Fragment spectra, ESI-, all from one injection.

{"spectrum": 1, "precursor_mz": 573.1256, "charge": "1-", "ce": 27.5, "peak_list": [[59.0138, 2, "C2H3O2-"], [96.9603, 5], [107.0141, 7], [111.0090, 4, "C5H3O3-"], [123.0090, 12], [124.0173, 3], [125.0246, 36, "C6H5O3-"], [136.9880, 2], [139.0038, 6], [140.0119, 5, "C6H4O4-•"], [151.0039, 9], [168.0065, 9, "C7H4O5-•"], [169.0144, 39, "C7H5O5-"], [211.0251, 3, "C9H7O6-"], [313.0582, 3], [403.1029, 4, "C20H19O9- (loss of C7H6O5)"], [421.1148, 12, "C20H21O10- (loss of C7H4O4)"], [573.1254, 100, "precursor"]]}
Result: Composition C27H25O14-; not identified further. Confidence 0.99.

{"spectrum": 2, "precursor_mz": 579.2299, "charge": "1-", "ce": 27.5, "peak_list": [[59.0139, 100, "C2H3O2-"], [71.0139, 43, "C3H3O2-"], [85.0296, 6, "C4H5O2-"], [89.0245, 62, "C3H5O3-"], [96.9603, 5], [101.0245, 21, "C4H5O3-"], [113.0246, 19, "C5H5O3-"], [119.0352, 25, "C4H7O4-"], [125.0246, 12, "C6H5O3-"], [143.0349, 6, "C6H7O4-"], [161.0457, 13, "C6H9O5-"], [169.0149, 7, "C7H5O5-"], [179.0563, 92, "C6H11O6-"], [283.0253, 9], [285.0401, 13, "C15H9O6-"], [289.0727, 4, "C15H13O6-"]]}
Result: Ion C25H39O15-, likely [M-H]- of C25H40O15; structure open. Confidence 0.91.

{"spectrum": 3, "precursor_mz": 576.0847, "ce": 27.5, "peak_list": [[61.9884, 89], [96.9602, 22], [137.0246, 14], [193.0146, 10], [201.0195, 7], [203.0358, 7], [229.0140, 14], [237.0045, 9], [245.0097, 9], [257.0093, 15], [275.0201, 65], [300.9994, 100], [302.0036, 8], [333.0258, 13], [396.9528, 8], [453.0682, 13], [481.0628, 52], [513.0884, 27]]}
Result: Unknown.

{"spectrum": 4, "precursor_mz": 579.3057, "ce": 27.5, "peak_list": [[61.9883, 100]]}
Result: No confident match or formula.

{"spectrum": 5, "precursor_mz": 581.0793, "charge": "1-", "ce": 27.5, "peak_list": [[88.9882, 27, "C2HO4-"], [121.0296, 7, "C7H5O2-"], [122.0375, 7], [125.0247, 33, "C6H5O3-"], [149.0245, 36, "C8H5O3-"], [150.0325, 34, "C8H6O3-•"], [164.0480, 23, "C9H8O3-•"], [165.0558, 41, "C9H9O3-"], [169.0145, 35, "C7H5O5-"], [177.0195, 31, "C9H5O4-"], [193.0144, 13, "C9H5O5-"], [195.0664, 35, "C10H11O4-"], [208.0379, 32, "C10H8O5-•"], [223.0614, 100, "C11H11O5-"], [313.0565, 22, "C13H13O9-"], [371.1146, 8, "C20H19O7-"], [419.1305, 15], [491.0834, 48, "C22H19O13- (loss of C2H2O4)"]]}
Result: C24H21O17- fits the precursor and fragments; [M-H]- of C24H22O17. Structure not assigned.

{"spectrum": 6, "precursor_mz": 573.0734, "charge": "1-", "ce": 27.5, "peak_list": [[107.0142, 5], [125.0246, 69, "C6H5O3-"], [169.0145, 100, "C7H5O5-"], [211.0252, 5, "C9H7O6-"], [229.0144, 6], [271.0454, 4, "C11H11O8-"], [275.0213, 9], [300.9991, 67], [331.0677, 9, "C13H15O10-"], [481.0649, 5], [483.0782, 86, "C20H19O14- (loss of C2H2O4)"], [484.0816, 8]]}
Result: Composition C22H21O18-; not identified further. Confidence 0.98.

{"spectrum": 7, "precursor_mz": 573.0737, "charge": "1-", "ce": 27.5, "peak_list": [[88.9882, 10, "C2HO4-"], [125.0246, 61, "C6H5O3-"], [169.0144, 100, "C7H5O5-"], [313.0567, 24, "C13H13O9-"], [483.0782, 68, "C20H19O14- (loss of C2H2O4)"], [484.0829, 6]]}
Result: Composition C22H21O18-; not identified further. Confidence 0.98.

{"spectrum": 8, "precursor_mz": 572.2355, "charge": "1-", "ce": 27.5, "peak_list": [[59.0138, 6, "C2H3O2-"], [61.9884, 100], [89.0245, 5, "C3H5O3-"], [347.1866, 27, "C20H27O5-"], [509.2396, 39], [510.2429, 5]]}
Result: Formula only (level 4): ion C26H38NO13-; adduct uncertain.

{"spectrum": 9, "precursor_mz": 579.1880, "charge": "1-", "ce": 27.5, "peak_list": [[68.9982, 19, "C3HO2-"], [108.0218, 31, "C6H4O2-•"], [123.0454, 40, "C7H7O2-"], [138.0324, 26, "C7H6O3-•"], [150.0325, 12, "C8H6O3-•"], [162.0324, 25, "C9H6O3-•"], [163.0403, 12, "C9H7O3-"], [167.0351, 23, "C8H7O4-"], [177.0558, 35, "C10H9O3-"], [178.0273, 36, "C9H6O4-•"], [193.0508, 100, "C10H9O4-"], [218.0585, 15, "C12H10O4-•"], [321.0769, 21, "C19H13O5-"], [325.0718, 15, "C18H13O6-"], [337.0721, 16, "C19H13O6-"], [355.1190, 29, "C20H19O6-"], [367.1187, 33, "C21H19O6-"], [579.1866, 33, "precursor"]]}
Result: Ion C31H31O11-, likely [M-H]- of C31H32O11; structure open. Confidence 0.99.
Candidates for C31H32O11 [M-H]-, with the chance of each: COc1cc(C(=O)C(CO)Oc2c(OC)cc(C3Oc4c(OC)cc(C=CC=O)cc4C3CO)cc2OC)ccc1O (in silico), p=21% | something else, p=79%

{"spectrum": 10, "precursor_mz": 581.2038, "charge": "1-", "ce": 27.5, "peak_list": [[122.0376, 16, "C7H6O2-•"], [149.0246, 27, "C8H5O3-"], [150.0325, 98, "C8H6O3-•"], [165.0559, 100, "C9H9O3-"], [169.0144, 13, "C7H5O5-"], [175.0403, 18, "C10H7O3-"], [195.0665, 47, "C10H11O4-"], [321.0773, 15, "C19H13O5-"], [325.0714, 14, "C18H13O6-"], [337.0722, 14, "C19H13O6-"], [339.0877, 12, "C19H15O6-"], [354.1115, 10, "C20H18O6-•"], [355.1188, 30, "C20H19O6-"], [367.1192, 46, "C21H19O6-"], [503.1722, 20, "C29H27O8- (loss of C2H6O3)"], [533.1833, 23, "C30H29O9- (loss of CH4O2)"], [551.1933, 17, "C30H31O10- (loss of CH2O)"], [581.2054, 26, "precursor"]]}
Result: Ion C31H33O11-, likely [M-H]- of C31H34O11; structure open. Confidence 0.99.
Candidates for C31H34O11 [M-H]-, with the chance of each: buddlenol A, COc1cc(C(O)C(CO)Oc2c(OC)cc(C3Oc4c(OC)cc(C=CC=O)cc4C3CO)cc2OC)ccc1O, p=44% | something else, p=56%

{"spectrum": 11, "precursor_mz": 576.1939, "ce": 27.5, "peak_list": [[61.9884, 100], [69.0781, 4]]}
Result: No annotation.

{"spectrum": 12, "precursor_mz": 571.2892, "charge": "1-", "ce": 27.5, "peak_list": [[78.9591, 76, "O3P-"], [152.9964, 58, "C3H6O5P-"], [229.1316, 16], [241.0130, 20, "C6H10O8P-"], [255.2330, 72, "C16H31O2-"], [315.0491, 16, "C9H16O10P-"], [402.8034, 13], [571.2903, 100, "precursor"]]}
Result: lysophosphatidylinositol; LPI 16:0; C25H49O12P; [M-H]-. The spectrum gives chain length, not branching or attachment site.

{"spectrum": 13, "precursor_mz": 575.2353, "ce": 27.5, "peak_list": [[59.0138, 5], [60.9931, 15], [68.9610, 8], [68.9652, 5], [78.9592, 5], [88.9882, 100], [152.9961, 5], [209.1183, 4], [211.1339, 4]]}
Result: Unknown.

{"spectrum": 14, "precursor_mz": 579.0998, "charge": "1-", "ce": 27.5, "peak_list": [[59.0139, 38, "C2H3O2-"], [60.9931, 19, "CHO3-"], [61.9883, 11], [71.0139, 12, "C3H3O2-"], [88.9881, 100, "C2HO4-"], [125.0244, 16, "C6H5O3-"], [151.0041, 8], [156.9911, 11], [169.0145, 22, "C7H5O5-"], [255.0303, 12], [271.0247, 28], [300.0275, 60, "C15H8O7-•"], [301.0026, 6], [301.0345, 33], [313.0567, 10, "C13H13O9-"], [489.1040, 78, "C23H21O12- (loss of C2H2O4)"], [490.1075, 9], [519.1727, 11]]}
Result: Composition C25H23O16-; not identified further. Class: Flavonoids. Confidence 0.93.

{"spectrum": 15, "precursor_mz": 581.2037, "charge": "1-", "ce": 27.5, "peak_list": [[122.0376, 14, "C7H6O2-•"], [149.0246, 24, "C8H5O3-"], [150.0324, 99, "C8H6O3-•"], [165.0559, 100, "C9H9O3-"], [175.0404, 17, "C10H7O3-"], [195.0664, 45, "C10H11O4-"], [321.0769, 15, "C19H13O5-"], [325.0723, 14, "C18H13O6-"], [337.0719, 12, "C19H13O6-"], [339.0880, 11, "C19H15O6-"], [340.0951, 9], [354.1103, 9], [355.1189, 25, "C20H19O6-"], [367.1189, 42, "C21H19O6-"], [503.1711, 24, "C29H27O8- (loss of C2H6O3)"], [533.1823, 24, "C30H29O9- (loss of CH4O2)"], [551.1913, 15, "C30H31O10- (loss of CH2O)"], [581.2034, 23, "precursor"]]}
Result: Ion C31H33O11-, likely [M-H]- of C31H34O11; structure open. Confidence 0.99.
Candidates for C31H34O11 [M-H]-, with the chance of each: buddlenol A, COc1cc(C(O)C(CO)Oc2c(OC)cc(C3Oc4c(OC)cc(C=CC=O)cc4C3CO)cc2OC)ccc1O, p=44% | something else, p=56%

{"spectrum": 16, "precursor_mz": 573.1252, "charge": "1-", "ce": 27.5, "peak_list": [[71.0137, 2, "C3H3O2-"], [94.9811, 3], [95.0140, 3, "C5H3O2-"], [107.0140, 14], [111.0089, 3, "C5H3O3-"], [123.0090, 14], [124.0167, 2], [125.0247, 43, "C6H5O3-"], [139.0040, 7], [140.0119, 6, "C6H4O4-•"], [151.0040, 12], [168.0066, 7, "C7H4O5-•"], [169.0145, 48, "C7H5O5-"], [313.0573, 2, "C13H13O9-"], [351.2184, 6], [421.1142, 43, "C20H21O10- (loss of C7H4O4)"], [422.1186, 3], [573.1253, 100, "precursor"]]}
Result: Composition C27H25O14-; not identified further. Confidence 0.99.

{"spectrum": 17, "precursor_mz": 573.0558, "charge": "1-", "ce": 27.5, "peak_list": [[96.9602, 100, "HO4S-"], [351.2177, 5], [399.0043, 10, "C15H11O11S- (loss of C7H10O5)"]]}
Result: C22H21O16S- fits the precursor and fragments; [M-H]- of C22H22O16S. Structure not assigned.

{"spectrum": 18, "precursor_mz": 573.2193, "charge": "1-", "ce": 27.5, "peak_list": [[59.0138, 4, "C2H3O2-"], [69.0345, 2, "C4H5O-"], [71.0139, 6, "C3H3O2-"], [85.0297, 2, "C4H5O2-"], [89.0245, 3, "C3H5O3-"], [95.0141, 2, "C5H3O2-"], [107.0140, 8], [111.0089, 3, "C5H3O3-"], [123.0090, 13], [125.0246, 27, "C6H5O3-"], [136.9884, 2], [139.0040, 7], [140.0117, 5, "C6H4O4-•"], [141.0195, 2, "C6H5O4-"], [151.0038, 7], [168.0067, 4, "C7H4O5-•"], [169.0145, 34, "C7H5O5-"], [573.2192, 100, "precursor"]]}
Result: Composition C26H37O14-; not identified further. Confidence 0.96.

{"spectrum": 19, "precursor_mz": 573.1101, "charge": "1-", "ce": 27.5, "peak_list": [[60.9931, 16, "CHO3-"], [88.9881, 88, "C2HO4-"], [107.0139, 5], [123.0091, 7], [125.0246, 18, "C6H5O3-"], [139.0035, 14], [140.0112, 6], [151.0039, 5], [154.0272, 10, "C7H6O4-•"], [169.0144, 29, "C7H5O5-"], [183.0300, 10, "C8H7O5-"], [313.0574, 6, "C13H13O9-"], [483.1147, 100, "C21H23O13- (loss of C2H2O4)"], [484.1165, 7]]}
Result: Formula only (level 4): C23H26O17, [M-H]-.

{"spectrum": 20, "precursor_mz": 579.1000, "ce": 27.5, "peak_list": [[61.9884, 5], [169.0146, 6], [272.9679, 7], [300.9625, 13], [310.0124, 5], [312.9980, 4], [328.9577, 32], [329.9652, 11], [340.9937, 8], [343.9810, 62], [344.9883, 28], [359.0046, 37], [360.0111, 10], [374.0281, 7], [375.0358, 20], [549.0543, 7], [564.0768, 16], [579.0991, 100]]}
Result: Unknown.

{"spectrum": 21, "precursor_mz": 579.3026, "charge": "1-", "ce": 27.5, "peak_list": [[57.0345, 4, "C3H5O-"], [59.0138, 43, "C2H3O2-"], [71.0139, 54, "C3H3O2-"], [72.9932, 4, "C2HO3-"], [73.0295, 9, "C3H5O2-"], [83.0138, 5, "C4H3O2-"], [85.0296, 20, "C4H5O2-"], [89.0245, 26, "C3H5O3-"], [95.0141, 5, "C5H3O2-"], [99.0088, 5, "C4H3O3-"], [101.0245, 30, "C4H5O3-"], [113.0246, 20, "C5H5O3-"], [119.0351, 12, "C4H7O4-"], [125.0246, 3, "C6H5O3-"], [161.0457, 13, "C6H9O5-"], [179.0561, 4, "C6H11O6-"], [417.2495, 33, "C21H37O8- (loss of C6H10O5)"], [579.3025, 100, "precursor"]]}
Result: Composition C27H47O13-; not identified further. Confidence 1.00.

{"spectrum": 22, "precursor_mz": 574.1571, "charge": "1-", "ce": 27.5, "peak_list": [[160.0165, 5], [162.0198, 29], [163.0276, 64, "C8H5NO3-•"], [175.0401, 7, "C10H7O3-"], [204.0302, 9, "C10H6NO4-"], [236.0565, 100, "C11H10NO5-"], [237.0598, 4], [337.0926, 10, "C16H17O8-"]]}
Result: Formula only (level 4): C27H29NO13, [M-H]-.

{"spectrum": 23, "precursor_mz": 574.1572, "charge": "1-", "ce": 27.5, "peak_list": [[68.9763, 4], [160.0168, 6], [162.0198, 29], [163.0277, 72, "C8H5NO3-•"], [175.0401, 7, "C10H7O3-"], [204.0302, 11, "C10H6NO4-"], [236.0565, 100, "C11H10NO5-"], [237.0598, 5], [337.0931, 10, "C16H17O8-"]]}
Result: Formula only (level 4): C27H29NO13, [M-H]-.

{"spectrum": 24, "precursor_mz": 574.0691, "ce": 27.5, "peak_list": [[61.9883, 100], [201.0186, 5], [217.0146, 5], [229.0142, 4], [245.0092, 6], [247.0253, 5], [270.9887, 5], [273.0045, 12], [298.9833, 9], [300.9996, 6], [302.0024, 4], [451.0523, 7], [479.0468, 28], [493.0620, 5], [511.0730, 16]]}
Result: No confident match or formula.

{"spectrum": 25, "precursor_mz": 581.1881, "charge": "1-", "ce": 27.5, "peak_list": [[69.0170, 10], [125.0246, 10, "C6H5O3-"], [134.0375, 47, "C8H6O2-•"], [137.0246, 15, "C7H5O3-"], [149.0611, 16, "C9H9O2-"], [165.0195, 41, "C8H5O4-"], [169.0146, 9, "C7H5O5-"], [177.0194, 7, "C9H5O4-"], [178.0273, 29, "C9H6O4-•"], [179.0354, 10, "C9H7O4-"], [180.0430, 28, "C9H8O4-•"], [193.0508, 100, "C10H9O4-"], [195.0663, 33, "C10H11O4-"], [210.0530, 7], [225.0770, 38, "C11H13O5-"], [371.1137, 29, "C20H19O7-"], [419.1326, 8], [419.1722, 10, "C22H27O8- (loss of C5H6O6)"]]}
Result: Ion C27H33O14-, likely [M-H]- of C27H34O14; structure open. Class: Lignan glycosides. Confidence 0.97.

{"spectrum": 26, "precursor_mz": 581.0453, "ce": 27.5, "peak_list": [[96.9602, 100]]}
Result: Unknown.

{"spectrum": 27, "precursor_mz": 577.3387, "charge": "1-", "ce": 27.5, "peak_list": [[57.0346, 4, "C3H5O-"], [61.9883, 5], [69.0346, 19, "C4H5O-"], [71.0139, 14, "C3H3O2-"], [83.0503, 5, "C5H7O-"], [95.0504, 7, "C6H7O-"], [97.0296, 6, "C5H5O2-"], [97.0658, 3, "C6H9O-"], [125.0246, 8, "C6H5O3-"], [169.0146, 4, "C7H5O5-"], [331.2646, 5, "C22H35O2-"], [355.2644, 4, "C24H35O2-"], [373.2743, 8, "C24H37O3-"], [375.2539, 2, "C23H35O4-"], [401.2706, 3, "C25H37O4- (loss of C7H12O5)"], [417.2663, 3, "C25H37O5- (loss of C7H12O4)"], [559.3275, 3, "C32H47O8- (loss of H2O)"], [577.3384, 100, "precursor"]]}
Result: Composition C32H49O9-; not identified further. Confidence 0.94.

{"spectrum": 28, "precursor_mz": 573.2195, "charge": "1-", "ce": 27.5, "peak_list": [[71.0138, 6, "C3H3O2-"], [107.0140, 17], [123.0090, 12], [125.0246, 45, "C6H5O3-"], [139.0038, 6], [140.0118, 4], [151.0038, 13], [168.0068, 3], [169.0145, 58, "C7H5O5-"], [223.0250, 7, "C10H7O6-"], [283.0465, 10, "C12H11O8-"], [573.2193, 100, "precursor"]]}
Result: Composition C26H37O14-; not identified further. Confidence 0.96.

{"spectrum": 29, "precursor_mz": 576.3313, "charge": "1-", "ce": 27.5, "peak_list": [[61.9884, 17], [78.9591, 6, "O3P-"], [171.1030, 4, "C9H15O3-"], [209.1185, 6, "C12H17O3-"], [347.2590, 8, "C22H35O3-"], [379.2856, 100, "C23H39O4- (loss of C5H12NO5P)"], [380.2892, 10], [576.3307, 9, "precursor"]]}
Result: Composition C28H51NO9P-; not identified further. Class: Glycerophospholipids. Confidence 0.92.

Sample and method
Study organism: Persicaria chinensis
Mass spectrometer: Q Exactive
Study: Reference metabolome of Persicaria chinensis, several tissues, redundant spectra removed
